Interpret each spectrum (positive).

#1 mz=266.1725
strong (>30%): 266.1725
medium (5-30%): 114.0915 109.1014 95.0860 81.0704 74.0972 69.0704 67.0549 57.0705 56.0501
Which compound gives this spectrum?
The ion is C13H25NNaO3+. Another ion of the same compound would help confirm this. Eluted at 5.5 min.
Peak formulas, by exact mass: 266.1725 C13H25NNaO3+ (precursor); 114.0915 C6H12NO+; 109.1014 C8H13+; 95.0860 C7H11+; 81.0704 C6H9+; 74.0972 C4H12N+; 69.0704 C5H9+; 67.0549 C5H7+; 57.0705 C4H9+; 56.0501 C3H6N+

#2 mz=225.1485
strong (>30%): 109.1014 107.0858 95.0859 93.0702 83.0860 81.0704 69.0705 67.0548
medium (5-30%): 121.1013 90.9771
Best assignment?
The ion is C13H21O3+. Eluted at 5.7 min.
Peak formulas, by exact mass: 121.1013 C9H13+; 109.1014 C8H13+; 107.0858 C8H11+; 95.0859 C7H11+; 93.0702 C7H9+; 83.0860 C6H11+; 81.0704 C6H9+; 69.0705 C5H9+; 67.0548 C5H7+

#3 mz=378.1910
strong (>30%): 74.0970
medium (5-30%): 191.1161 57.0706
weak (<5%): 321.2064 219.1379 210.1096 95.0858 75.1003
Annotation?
The ion is C20H28NO6+. Eluted at 5.7 min.
Peak formulas, by exact mass: 57.0706 C4H9+

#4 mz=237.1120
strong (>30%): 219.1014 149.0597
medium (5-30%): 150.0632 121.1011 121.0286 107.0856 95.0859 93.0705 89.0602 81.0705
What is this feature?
C13H17O4+; most likely C13H16O4 as [M+H]+. No structure assigned. Eluted at 5.5 min.
Peak formulas, by exact mass: 219.1014 C13H15O3+ loss of H2O; 149.0597 C9H9O2+ loss of C4H8O2; 121.1011 C9H13+; 121.0286 C7H5O2+; 107.0856 C8H11+; 95.0859 C7H11+; 93.0705 C7H9+; 89.0602 C4H9O2+; 81.0705 C6H9+

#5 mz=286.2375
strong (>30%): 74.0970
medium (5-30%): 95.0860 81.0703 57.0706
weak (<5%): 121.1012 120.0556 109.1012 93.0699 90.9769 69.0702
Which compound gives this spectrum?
The ion is C16H32NO3+. Eluted at 5.5 min.
Peak formulas, by exact mass: 121.1012 C9H13+; 109.1012 C8H13+; 95.0860 C7H11+; 93.0699 C7H9+; 81.0703 C6H9+; 69.0702 C5H9+; 57.0706 C4H9+

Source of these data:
Source given for the study: environmental samples
MS platform: Q Exactive HF
Study design: Non-targeted LC-MS/MS profiling of the soil metabolome from a forest, sampled. The runs are soil samples with blanks and pooled QC; no treatment groups are defined.
Preparation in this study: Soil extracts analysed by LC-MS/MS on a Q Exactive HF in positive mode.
Material: forest soil
Method: positive mode LC-MS/MS, Q Exactive HF
Setting: forest
Project: Tuebingen Forest Soil Meta-Metabolome
